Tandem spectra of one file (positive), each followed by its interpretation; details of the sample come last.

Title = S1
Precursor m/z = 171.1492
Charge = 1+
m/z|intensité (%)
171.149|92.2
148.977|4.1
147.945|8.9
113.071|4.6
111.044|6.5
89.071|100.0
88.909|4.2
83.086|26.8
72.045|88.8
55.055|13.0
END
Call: C9H19N2O+; most likely C9H18N2O as [M+H]+. No structure assigned. Confidence 0.95. Observed at 96 s.
Peaks: 55.055: C4H7+ | 72.045: C3H6NO+ (C6H13N lost) | 83.086: C6H11+ (C3H8N2O lost) | 89.071: C3H9N2O+ (C6H10 lost) | 113.071: C5H9N2O+ (C4H10 lost) | 171.149: C9H19N2O+ precursor
Possible structures for C9H18N2O [M+H]+ (probability): 3-Cyclohexyl-1,1-dimethylurea, CN(C)C(=O)NC1CCCCC1 44% | not listed 56%

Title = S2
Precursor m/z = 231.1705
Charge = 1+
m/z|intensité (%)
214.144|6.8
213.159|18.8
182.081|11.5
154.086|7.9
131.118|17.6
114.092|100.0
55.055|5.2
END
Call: Composition C11H23N2O3+; not identified further. Confidence 0.96. Observed at 105 s.
Peaks: 55.055: C4H7+ | 114.092: C6H12NO+ | 131.118: C6H15N2O+ | 154.086: C8H12NO2+ (C3H11NO lost) | 213.159: C11H21N2O2+ (H2O lost) | 214.144: C11H20NO3+ (NH3 lost)
Possible structures for C11H22N2O3 [M+H]+ (probability): 6-(5-hydroxypentanoylamino)hexanamide, NC(=O)CCCCCNC(=O)CCCCO 25% | not listed 75%

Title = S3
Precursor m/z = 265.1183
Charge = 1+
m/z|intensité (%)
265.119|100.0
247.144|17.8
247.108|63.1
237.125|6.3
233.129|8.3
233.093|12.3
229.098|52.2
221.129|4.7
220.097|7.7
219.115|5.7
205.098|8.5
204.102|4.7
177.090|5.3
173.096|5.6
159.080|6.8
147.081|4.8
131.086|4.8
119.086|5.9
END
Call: Composition C13H17N2O4+; not identified further. Confidence 0.99. Observed at 117 s.
Peaks: 119.086: C9H11+ | 131.086: C10H11+ | 147.081: C10H11O+ | 159.080: C11H11O+ | 173.096: C12H13O+ (CH4N2O3 lost) | 204.102: C12H14NO2+ (CH3NO2 lost) | 205.098: C11H13N2O2+ (C2H4O2 lost) | 220.097: C12H14NO3+ (CH3NO lost) | 221.129: C12H17N2O2+ (CO2 lost) | 229.098: C13H13N2O2+ (2 H2O lost) | 233.093: C12H13N2O3+ (CH4O lost) | 237.125: C12H17N2O3+ (CO lost) | 247.108: C13H15N2O3+ (H2O lost) | 265.119: C13H17N2O4+ precursor

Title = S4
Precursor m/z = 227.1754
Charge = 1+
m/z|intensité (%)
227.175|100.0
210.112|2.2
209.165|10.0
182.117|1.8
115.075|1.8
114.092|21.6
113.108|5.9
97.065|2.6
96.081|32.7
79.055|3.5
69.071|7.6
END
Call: Composition C12H23N2O2+; not identified further. Confidence 0.99. Observed at 104 s.
Peaks: 69.071: C5H9+ | 79.055: C6H7+ | 96.081: C6H10N+ | 97.065: C6H9O+ | 113.108: C6H13N2+ | 114.092: C6H12NO+ | 115.075: C6H11O2+ | 182.117: C10H16NO2+ (C2H7N lost) | 209.165: C12H21N2O+ (H2O lost) | 227.175: C12H23N2O2+ precursor

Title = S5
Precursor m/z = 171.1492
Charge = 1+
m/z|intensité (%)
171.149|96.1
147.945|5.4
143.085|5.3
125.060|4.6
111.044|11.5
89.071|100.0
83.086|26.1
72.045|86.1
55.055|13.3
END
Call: C9H19N2O+; most likely C9H18N2O as [M+H]+. No structure assigned. Confidence 0.95. Observed at 107 s.
Peaks: 55.055: C4H7+ | 72.045: C3H6NO+ (C6H13N lost) | 83.086: C6H11+ (C3H8N2O lost) | 89.071: C3H9N2O+ (C6H10 lost) | 171.149: C9H19N2O+ precursor
Possible structures for C9H18N2O [M+H]+ (probability): 3-Cyclohexyl-1,1-dimethylurea, CN(C)C(=O)NC1CCCCC1 44% | not listed 56%

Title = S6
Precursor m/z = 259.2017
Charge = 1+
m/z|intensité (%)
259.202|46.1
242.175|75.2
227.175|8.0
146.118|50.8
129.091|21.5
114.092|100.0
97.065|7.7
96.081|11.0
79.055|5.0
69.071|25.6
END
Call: C13H27N2O3+; most likely C13H26N2O3 as [M+H]+. No structure assigned. Likely class: Fatty Acyls. Confidence 0.99. Observed at 139 s.
Peaks: 69.071: C5H9+ | 79.055: C6H7+ | 96.081: C6H10N+ | 97.065: C6H9O+ | 114.092: C6H12NO+ | 129.091: C7H13O2+ | 146.118: C7H16NO2+ | 227.175: C12H23N2O2+ (CH4O lost) | 242.175: C13H24NO3+ (NH3 lost) | 259.202: C13H27N2O3+ precursor
Possible structures for C13H26N2O3 [M+H]+ (probability): methyl 6-(6-aminohexanoylamino)hexanoate, COC(=O)CCCCCNC(=O)CCCCCN (in silico) 14% | not listed 86%

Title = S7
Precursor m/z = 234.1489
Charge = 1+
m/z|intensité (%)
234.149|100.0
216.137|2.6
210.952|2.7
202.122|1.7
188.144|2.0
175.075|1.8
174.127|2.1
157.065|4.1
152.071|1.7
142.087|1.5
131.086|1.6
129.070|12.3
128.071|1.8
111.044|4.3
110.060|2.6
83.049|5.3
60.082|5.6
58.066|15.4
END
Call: Composition C14H20NO2+; not identified further. Confidence 0.94. Observed at 104 s.
Peaks: 58.066: C3H8N+ | 60.082: C3H10N+ | 83.049: C5H7O+ | 110.060: C6H8NO+ | 111.044: C6H7O2+ | 128.071: C6H10NO2+ | 129.070: C10H9+ | 131.086: C10H11+ | 142.087: C7H12NO2+ (C7H8 lost) | 152.071: C8H10NO2+ (C6H10 lost) | 157.065: C11H9O+ (C3H11NO lost) | 174.127: C12H16N+ (C2H4O2 lost) | 188.144: C13H18N+ (CH2O2 lost) | 234.149: C14H20NO2+ precursor

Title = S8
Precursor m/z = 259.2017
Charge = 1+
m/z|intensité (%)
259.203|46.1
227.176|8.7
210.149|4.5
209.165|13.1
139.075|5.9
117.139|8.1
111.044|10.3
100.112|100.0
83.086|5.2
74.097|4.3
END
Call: C13H27N2O3+; most likely C13H26N2O3 as [M+H]+. No structure assigned. Likely class: Fatty Acyls. Confidence 0.97. Observed at 119 s.
Peaks: 74.097: C4H12N+ | 83.086: C6H11+ | 100.112: C6H14N+ | 111.044: C6H7O2+ | 117.139: C6H17N2+ | 139.075: C8H11O2+ | 209.165: C12H21N2O+ (CH6O2 lost) | 210.149: C12H20NO2+ (CH7NO lost) | 227.176: C12H23N2O2+ (CH4O lost) | 259.203: C13H27N2O3+ precursor
Possible structures for C13H26N2O3 [M+H]+ (probability): methyl 6-(6-aminohexylamino)-6-oxohexanoate, COC(=O)CCCCC(=O)NCCCCCCN 45% | 7-(6-aminohexylamino)-7-oxoheptanoic acid, NCCCCCCNC(=O)CCCCCC(=O)O 18% | not listed 37%

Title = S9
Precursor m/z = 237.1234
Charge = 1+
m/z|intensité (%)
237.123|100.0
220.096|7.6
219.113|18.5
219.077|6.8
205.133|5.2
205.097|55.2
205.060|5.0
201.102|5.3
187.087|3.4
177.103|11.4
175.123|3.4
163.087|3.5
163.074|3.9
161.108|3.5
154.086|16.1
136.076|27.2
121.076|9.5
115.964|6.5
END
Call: Composition C12H17N2O3+; not identified further. Confidence 0.98. Observed at 91 s.
Peaks: 121.076: C7H9N2+ | 136.076: C8H10NO+ | 154.086: C8H12NO2+ (C4H5NO lost) | 161.108: C10H13N2+ (C2H4O3 lost) | 163.087: C9H11N2O+ (C3H6O2 lost) | 175.123: C11H15N2+ (CH2O3 lost) | 177.103: C10H13N2O+ (C2H4O2 lost) | 187.087: C11H11N2O+ (CH6O2 lost) | 201.102: C12H13N2O+ (2 H2O lost) | 205.097: C11H13N2O2+ (CH4O lost) | 219.113: C12H15N2O2+ (H2O lost) | 237.123: C12H17N2O3+ precursor

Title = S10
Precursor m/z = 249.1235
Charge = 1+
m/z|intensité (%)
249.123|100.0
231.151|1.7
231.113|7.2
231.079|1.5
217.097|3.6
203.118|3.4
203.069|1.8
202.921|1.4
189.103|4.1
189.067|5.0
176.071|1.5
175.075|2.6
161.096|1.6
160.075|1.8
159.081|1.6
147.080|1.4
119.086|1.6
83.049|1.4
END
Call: Composition C13H17N2O3+; not identified further. Confidence 0.96. Observed at 101 s.
Peaks: 83.049: C5H7O+ | 119.086: C9H11+ | 147.080: C10H11O+ | 159.081: C11H11O+ (C2H6N2O2 lost) | 161.096: C11H13O+ (C2H4N2O2 lost) | 175.075: C11H11O2+ (C2H6N2O lost) | 176.071: C10H10NO2+ (C3H7NO lost) | 189.067: C10H9N2O2+ (C3H8O lost) | 189.103: C11H13N2O+ (C2H4O2 lost) | 203.118: C12H15N2O+ (CH2O2 lost) | 217.097: C12H13N2O2+ (CH4O lost) | 231.113: C13H15N2O2+ (H2O lost) | 249.123: C13H17N2O3+ precursor

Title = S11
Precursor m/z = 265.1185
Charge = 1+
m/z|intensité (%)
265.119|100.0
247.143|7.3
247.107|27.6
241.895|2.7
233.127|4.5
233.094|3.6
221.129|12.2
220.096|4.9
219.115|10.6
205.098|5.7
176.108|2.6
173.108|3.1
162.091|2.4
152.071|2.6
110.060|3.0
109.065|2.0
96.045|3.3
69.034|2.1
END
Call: Composition C13H17N2O4+; not identified further. Confidence 0.99. Observed at 88 s.
Peaks: 69.034: C4H5O+ | 96.045: C5H6NO+ | 109.065: C7H9O+ | 110.060: C6H8NO+ | 152.071: C8H10NO2+ | 162.091: C10H12NO+ | 173.108: C11H13N2+ (C2H4O4 lost) | 176.108: C11H14NO+ (C2H3NO3 lost) | 205.098: C11H13N2O2+ (C2H4O2 lost) | 221.129: C12H17N2O2+ (CO2 lost) | 247.107: C13H15N2O3+ (H2O lost) | 265.119: C13H17N2O4+ precursor

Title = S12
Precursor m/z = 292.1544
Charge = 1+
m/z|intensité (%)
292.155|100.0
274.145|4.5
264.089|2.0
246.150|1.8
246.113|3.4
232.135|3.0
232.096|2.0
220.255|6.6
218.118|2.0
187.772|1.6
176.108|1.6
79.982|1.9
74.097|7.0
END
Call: Composition C16H22NO4+; not identified further. Confidence 0.93. Observed at 100 s.
Peaks: 74.097: C4H12N+ | 176.108: C11H14NO+ | 218.118: C13H16NO2+ (C3H6O2 lost) | 246.113: C14H16NO3+ (C2H6O lost) | 246.150: C15H20NO2+ (CH2O2 lost) | 274.145: C16H20NO3+ (H2O lost) | 292.155: C16H22NO4+ precursor
Possible structures for C16H21NO4 [M+H]+ (probability): 4-cyano-4-(3,4-dimethoxyphenyl)-5-methylhexanoic acid, COc1ccc(C(C#N)(CCC(=O)O)C(C)C)cc1OC 16% | CCC(=O)C1(O)C(=O)C(C)=C2CCCC(=O)N3CCCC231 3% | not listed 81%

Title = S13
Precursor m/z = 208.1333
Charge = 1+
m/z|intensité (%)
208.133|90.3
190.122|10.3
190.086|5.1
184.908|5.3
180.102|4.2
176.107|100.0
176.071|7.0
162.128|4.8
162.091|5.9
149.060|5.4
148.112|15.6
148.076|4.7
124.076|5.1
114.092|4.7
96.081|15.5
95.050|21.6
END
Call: Composition C12H18NO2+; not identified further. Confidence 0.99. Observed at 126 s.
Peaks: 95.050: C6H7O+ | 96.081: C6H10N+ | 114.092: C6H12NO+ (C6H6O lost) | 124.076: C7H10NO+ (C5H8O lost) | 148.076: C9H10NO+ (C3H8O lost) | 148.112: C10H14N+ (C2H4O2 lost) | 149.060: C9H9O2+ (C3H9N lost) | 162.091: C10H12NO+ (C2H6O lost) | 162.128: C11H16N+ (CH2O2 lost) | 176.107: C11H14NO+ (CH4O lost) | 180.102: C10H14NO2+ (C2H4 lost) | 190.122: C12H16NO+ (H2O lost) | 208.133: C12H18NO2+ precursor

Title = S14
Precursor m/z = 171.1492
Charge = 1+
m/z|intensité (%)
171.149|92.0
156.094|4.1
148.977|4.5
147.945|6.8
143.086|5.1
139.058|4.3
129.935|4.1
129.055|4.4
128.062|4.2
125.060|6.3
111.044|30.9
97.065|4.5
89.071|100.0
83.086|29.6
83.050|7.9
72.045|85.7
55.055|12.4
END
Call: C9H19N2O+; most likely C9H18N2O as [M+H]+. No structure assigned. Confidence 0.91. Observed at 125 s.
Peaks: 55.055: C4H7+ | 72.045: C3H6NO+ (C6H13N lost) | 83.050: C5H7O+ (C4H12N2 lost) | 83.086: C6H11+ (C3H8N2O lost) | 89.071: C3H9N2O+ (C6H10 lost) | 97.065: C6H9O+ (C3H10N2 lost) | 171.149: C9H19N2O+ precursor
Possible structures for C9H18N2O [M+H]+ (probability): 3-Cyclohexyl-1,1-dimethylurea, CN(C)C(=O)NC1CCCCC1 20% | not listed 80%

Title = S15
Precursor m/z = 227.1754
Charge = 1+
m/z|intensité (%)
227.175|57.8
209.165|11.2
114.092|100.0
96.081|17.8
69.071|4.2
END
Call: Composition C12H23N2O2+; not identified further. Confidence 0.99. Observed at 118 s.
Peaks: 69.071: C5H9+ | 96.081: C6H10N+ | 114.092: C6H12NO+ | 209.165: C12H21N2O+ (H2O lost) | 227.175: C12H23N2O2+ precursor

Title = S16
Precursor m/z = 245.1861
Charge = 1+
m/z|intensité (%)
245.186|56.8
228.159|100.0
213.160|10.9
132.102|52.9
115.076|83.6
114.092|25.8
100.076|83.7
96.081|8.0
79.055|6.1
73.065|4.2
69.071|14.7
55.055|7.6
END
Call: C12H25N2O3+; most likely C12H24N2O3 as [M+H]+. No structure assigned. Likely class: Fatty Acyls. Confidence 0.98. Observed at 95 s.
Peaks: 55.055: C4H7+ | 69.071: C5H9+ | 73.065: C4H9O+ | 79.055: C6H7+ | 96.081: C6H10N+ | 100.076: C5H10NO+ | 114.092: C6H12NO+ | 115.076: C6H11O2+ | 132.102: C6H14NO2+ | 213.160: C11H21N2O2+ (CH4O lost) | 228.159: C12H22NO3+ (NH3 lost) | 245.186: C12H25N2O3+ precursor
Possible structures for C12H24N2O3 [M+H]+ (probability): N-(6-aminohexanoyl)-6-aminohexanoic acid, NCCCCCC(=O)NCCCCCC(=O)O 43% | not listed 57%

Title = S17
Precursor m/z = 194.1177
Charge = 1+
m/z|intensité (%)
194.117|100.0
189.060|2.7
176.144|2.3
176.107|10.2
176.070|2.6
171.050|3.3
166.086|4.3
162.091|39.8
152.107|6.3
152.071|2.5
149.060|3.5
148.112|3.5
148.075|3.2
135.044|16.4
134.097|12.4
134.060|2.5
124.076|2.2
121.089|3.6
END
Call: Composition C11H16NO2+; not identified further. Confidence 1.00. Observed at 96 s.
Peaks: 124.076: C7H10NO+ (C4H6O lost) | 134.060: C8H8NO+ (C3H8O lost) | 134.097: C9H12N+ (C2H4O2 lost) | 135.044: C8H7O2+ (C3H9N lost) | 148.075: C9H10NO+ (C2H6O lost) | 148.112: C10H14N+ (CH2O2 lost) | 149.060: C9H9O2+ (C2H7N lost) | 152.071: C8H10NO2+ (C3H6 lost) | 152.107: C9H14NO+ (C2H2O lost) | 162.091: C10H12NO+ (CH4O lost) | 166.086: C9H12NO2+ (C2H4 lost) | 176.107: C11H14NO+ (H2O lost) | 194.117: C11H16NO2+ precursor

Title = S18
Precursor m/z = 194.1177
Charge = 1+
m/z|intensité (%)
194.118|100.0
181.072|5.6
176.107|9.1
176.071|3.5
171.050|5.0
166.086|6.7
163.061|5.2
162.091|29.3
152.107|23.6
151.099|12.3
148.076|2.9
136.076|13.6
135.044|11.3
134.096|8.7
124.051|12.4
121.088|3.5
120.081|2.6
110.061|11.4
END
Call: Composition C11H16NO2+; not identified further. Confidence 0.98. Observed at 103 s.
Peaks: 110.061: C6H8NO+ (C5H8O lost) | 120.081: C8H10N+ (C3H6O2 lost) | 121.088: C8H11N+• | 134.096: C9H12N+ (C2H4O2 lost) | 135.044: C8H7O2+ (C3H9N lost) | 136.076: C8H10NO+ (C3H6O lost) | 148.076: C9H10NO+ (C2H6O lost) | 151.099: C9H13NO+• | 152.107: C9H14NO+ (C2H2O lost) | 162.091: C10H12NO+ (CH4O lost) | 176.107: C11H14NO+ (H2O lost) | 194.118: C11H16NO2+ precursor

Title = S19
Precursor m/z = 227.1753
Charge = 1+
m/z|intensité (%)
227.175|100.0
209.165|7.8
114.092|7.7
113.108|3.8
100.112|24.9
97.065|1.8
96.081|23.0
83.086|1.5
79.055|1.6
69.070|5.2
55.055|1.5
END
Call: Composition C12H23N2O2+; not identified further. Confidence 0.99. Observed at 131 s.
Peaks: 55.055: C4H7+ | 69.070: C5H9+ | 79.055: C6H7+ | 83.086: C6H11+ | 96.081: C6H10N+ | 97.065: C6H9O+ | 100.112: C6H14N+ | 113.108: C6H13N2+ | 114.092: C6H12NO+ | 209.165: C12H21N2O+ (H2O lost) | 227.175: C12H23N2O2+ precursor

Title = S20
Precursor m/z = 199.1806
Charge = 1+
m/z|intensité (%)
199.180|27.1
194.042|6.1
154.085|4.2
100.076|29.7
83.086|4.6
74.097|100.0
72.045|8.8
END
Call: C11H23N2O+; most likely C11H22N2O as [M+H]+. No structure assigned. Likely class: Organic carbonic acids and derivatives. Confidence 0.92. Observed at 91 s.
Peaks: 72.045: C3H6NO+ | 74.097: C4H12N+ | 83.086: C6H11+ | 100.076: C5H10NO+ (C6H13N lost) | 199.180: C11H23N2O+ precursor
Possible structures for C11H22N2O [M+H]+ (probability): 3-cyclohexyl-1,1-diethylurea, CCN(CC)C(=O)NC1CCCCC1 20% | not listed 80%

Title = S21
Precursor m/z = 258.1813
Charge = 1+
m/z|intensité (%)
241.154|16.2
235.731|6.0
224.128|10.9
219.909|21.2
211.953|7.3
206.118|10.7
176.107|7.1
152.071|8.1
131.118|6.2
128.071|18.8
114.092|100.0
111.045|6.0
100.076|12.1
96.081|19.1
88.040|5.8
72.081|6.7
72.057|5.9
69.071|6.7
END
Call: C12H24N3O3+; most likely C12H23N3O3 as [M+H]+. No structure assigned. Confidence 0.92. Observed at 101 s.
Peaks: 69.071: C5H9+ | 72.081: C4H10N+ | 88.040: C3H6NO2+ | 96.081: C6H10N+ | 100.076: C5H10NO+ | 111.045: C6H7O2+ | 114.092: C6H12NO+ | 128.071: C6H10NO2+ | 131.118: C6H15N2O+ | 176.107: C11H14NO+ (CH10N2O2 lost)
Possible structures for C12H23N3O3 [M+H]+ (probability): NC(=O)CCCCCNC(=O)CCCCC(N)=O (in silico) 18% | not listed 82%

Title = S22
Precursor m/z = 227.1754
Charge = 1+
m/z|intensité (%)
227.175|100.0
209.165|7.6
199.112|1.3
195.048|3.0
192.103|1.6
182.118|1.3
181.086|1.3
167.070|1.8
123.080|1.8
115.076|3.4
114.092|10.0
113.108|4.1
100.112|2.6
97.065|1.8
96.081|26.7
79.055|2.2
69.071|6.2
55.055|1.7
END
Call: Composition C12H23N2O2+; not identified further. Confidence 0.99. Observed at 139 s.
Peaks: 55.055: C4H7+ | 69.071: C5H9+ | 79.055: C6H7+ | 96.081: C6H10N+ | 97.065: C6H9O+ | 100.112: C6H14N+ | 113.108: C6H13N2+ | 114.092: C6H12NO+ | 115.076: C6H11O2+ | 123.080: C8H11O+ | 182.118: C10H16NO2+ (C2H7N lost) | 209.165: C12H21N2O+ (H2O lost) | 227.175: C12H23N2O2+ precursor

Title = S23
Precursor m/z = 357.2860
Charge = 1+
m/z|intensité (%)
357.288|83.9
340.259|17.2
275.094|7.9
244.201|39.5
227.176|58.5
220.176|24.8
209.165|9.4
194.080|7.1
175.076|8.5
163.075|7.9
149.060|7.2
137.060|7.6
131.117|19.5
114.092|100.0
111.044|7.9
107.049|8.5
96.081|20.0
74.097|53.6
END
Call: C18H37N4O3+; most likely C18H36N4O3 as [M+H]+. No structure assigned. Confidence 0.93. Observed at 109 s.
Peaks: 74.097: C4H12N+ | 96.081: C6H10N+ | 107.049: C7H7O+ | 111.044: C6H7O2+ | 114.092: C6H12NO+ | 131.117: C6H15N2O+ | 137.060: C8H9O2+ | 149.060: C9H9O2+ | 175.076: C11H11O2+ | 209.165: C12H21N2O+ | 227.176: C12H23N2O2+ | 357.288: C18H37N4O3+ precursor
Possible structures for C18H36N4O3 [M+H]+ (probability): NCCCCCC(=O)NCCCCCC(=O)NCCCCCC(N)=O (in silico) 16% | not listed 84%

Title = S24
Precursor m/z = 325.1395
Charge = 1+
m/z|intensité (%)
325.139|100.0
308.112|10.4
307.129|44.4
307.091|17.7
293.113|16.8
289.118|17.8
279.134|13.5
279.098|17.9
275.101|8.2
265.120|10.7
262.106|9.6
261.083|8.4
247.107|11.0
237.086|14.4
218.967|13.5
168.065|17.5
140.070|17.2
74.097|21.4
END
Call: Composition C15H21N2O6+; not identified further. Confidence 0.95. Observed at 92 s.
Peaks: 74.097: C4H12N+ | 140.070: C7H10NO2+ | 168.065: C8H10NO3+ | 265.120: C13H17N2O4+ (C2H4O2 lost) | 279.098: C13H15N2O5+ (C2H6O lost) | 279.134: C14H19N2O4+ (CH2O2 lost) | 289.118: C15H17N2O4+ (2 H2O lost) | 293.113: C14H17N2O5+ (CH4O lost) | 307.129: C15H19N2O5+ (H2O lost) | 325.139: C15H21N2O6+ precursor

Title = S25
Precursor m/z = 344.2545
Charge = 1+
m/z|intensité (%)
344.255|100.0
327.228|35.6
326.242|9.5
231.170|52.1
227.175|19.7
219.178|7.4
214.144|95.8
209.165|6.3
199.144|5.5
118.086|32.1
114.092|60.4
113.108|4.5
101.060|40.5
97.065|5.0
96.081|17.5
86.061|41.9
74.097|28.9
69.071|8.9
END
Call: C17H34N3O4+; most likely C17H33N3O4 as [M+H]+. No structure assigned. Confidence 0.98. Observed at 126 s.
Peaks: 69.071: C5H9+ | 74.097: C4H12N+ | 86.061: C4H8NO+ | 96.081: C6H10N+ | 97.065: C6H9O+ | 101.060: C5H9O2+ | 113.108: C6H13N2+ | 114.092: C6H12NO+ | 118.086: C5H12NO2+ | 199.144: C10H19N2O2+ | 209.165: C12H21N2O+ | 214.144: C11H20NO3+ | 227.175: C12H23N2O2+ | 231.170: C11H23N2O3+ | 327.228: C17H31N2O4+ (NH3 lost) | 344.255: C17H34N3O4+ precursor
Possible structures for C17H33N3O4 [M+H]+ (probability): NCCCCCC(=O)NCCCCCC(=O)NCCCCC(=O)O (in silico) 14% | CC(C)C(NC(=O)CCCCCNC(=O)CCCCCN)C(=O)O (in silico) 3% | not listed 83%

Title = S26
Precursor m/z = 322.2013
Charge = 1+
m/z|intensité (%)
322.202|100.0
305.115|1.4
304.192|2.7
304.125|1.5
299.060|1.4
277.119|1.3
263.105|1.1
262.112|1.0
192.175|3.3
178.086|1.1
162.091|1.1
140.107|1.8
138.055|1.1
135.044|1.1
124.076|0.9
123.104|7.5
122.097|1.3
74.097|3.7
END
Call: Composition C18H28NO4+; not identified further. Confidence 0.92. Observed at 85 s.
Peaks: 74.097: C4H12N+ | 122.097: C8H12N+ | 124.076: C7H10NO+ | 135.044: C8H7O2+ | 138.055: C7H8NO2+ | 140.107: C8H14NO+ | 162.091: C10H12NO+ | 178.086: C10H12NO2+ | 192.175: C13H22N+ | 304.192: C18H26NO3+ (H2O lost) | 322.202: C18H28NO4+ precursor

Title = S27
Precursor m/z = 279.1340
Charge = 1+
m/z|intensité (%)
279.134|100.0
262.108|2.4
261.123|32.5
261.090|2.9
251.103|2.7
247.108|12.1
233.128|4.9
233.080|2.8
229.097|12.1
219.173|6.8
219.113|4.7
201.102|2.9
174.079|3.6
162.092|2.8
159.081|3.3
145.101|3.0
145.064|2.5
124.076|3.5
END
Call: Composition C14H19N2O4+; not identified further. Confidence 0.95. Observed at 113 s.
Peaks: 124.076: C7H10NO+ | 145.064: C10H9O+ | 145.101: C11H13+ | 159.081: C11H11O+ | 162.092: C10H12NO+ | 174.079: C10H10N2O+• | 219.113: C12H15N2O2+ (C2H4O2 lost) | 229.097: C13H13N2O2+ (CH6O2 lost) | 247.108: C13H15N2O3+ (CH4O lost) | 251.103: C12H15N2O4+ (C2H4 lost) | 261.123: C14H17N2O3+ (H2O lost) | 262.108: C14H16NO4+ (NH3 lost) | 279.134: C14H19N2O4+ precursor

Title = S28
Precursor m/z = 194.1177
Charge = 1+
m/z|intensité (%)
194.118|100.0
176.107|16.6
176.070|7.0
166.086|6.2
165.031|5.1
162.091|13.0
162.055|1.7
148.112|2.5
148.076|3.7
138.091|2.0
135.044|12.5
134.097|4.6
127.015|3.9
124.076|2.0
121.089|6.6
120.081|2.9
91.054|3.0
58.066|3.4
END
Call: Composition C11H16NO2+; not identified further. Confidence 1.00. Observed at 90 s.
Peaks: 58.066: C3H8N+ | 91.054: C7H7+ | 120.081: C8H10N+ (C3H6O2 lost) | 121.089: C8H11N+• | 124.076: C7H10NO+ (C4H6O lost) | 134.097: C9H12N+ (C2H4O2 lost) | 135.044: C8H7O2+ (C3H9N lost) | 138.091: C8H12NO+ (C3H4O lost) | 148.076: C9H10NO+ (C2H6O lost) | 148.112: C10H14N+ (CH2O2 lost) | 162.091: C10H12NO+ (CH4O lost) | 166.086: C9H12NO2+ (C2H4 lost) | 176.107: C11H14NO+ (H2O lost) | 194.118: C11H16NO2+ precursor

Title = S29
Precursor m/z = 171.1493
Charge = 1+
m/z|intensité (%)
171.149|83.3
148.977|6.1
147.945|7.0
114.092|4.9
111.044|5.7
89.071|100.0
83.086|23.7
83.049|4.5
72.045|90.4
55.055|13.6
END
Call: C9H19N2O+; most likely C9H18N2O as [M+H]+. No structure assigned. Confidence 0.93. Observed at 102 s.
Peaks: 55.055: C4H7+ | 72.045: C3H6NO+ (C6H13N lost) | 83.049: C5H7O+ (C4H12N2 lost) | 83.086: C6H11+ (C3H8N2O lost) | 89.071: C3H9N2O+ (C6H10 lost) | 114.092: C6H12NO+ (C3H7N lost) | 171.149: C9H19N2O+ precursor
Possible structures for C9H18N2O [M+H]+ (probability): 3-Cyclohexyl-1,1-dimethylurea, CN(C)C(=O)NC1CCCCC1 43% | not listed 57%

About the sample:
Source given for the study: environmental samples
Acquired on: Q Exactive
Study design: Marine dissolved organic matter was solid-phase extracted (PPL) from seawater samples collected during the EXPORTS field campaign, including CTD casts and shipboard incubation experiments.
This injection: setting: CTD cast seawater; material: seawater dissolved organic matter (PPL extract); method: LC-MS/MS positive mode, Q Exactive
Title: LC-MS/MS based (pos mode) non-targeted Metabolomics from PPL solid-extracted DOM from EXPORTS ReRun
Tags: dom, EXPORTS, Marine Metabolomics
MassIVE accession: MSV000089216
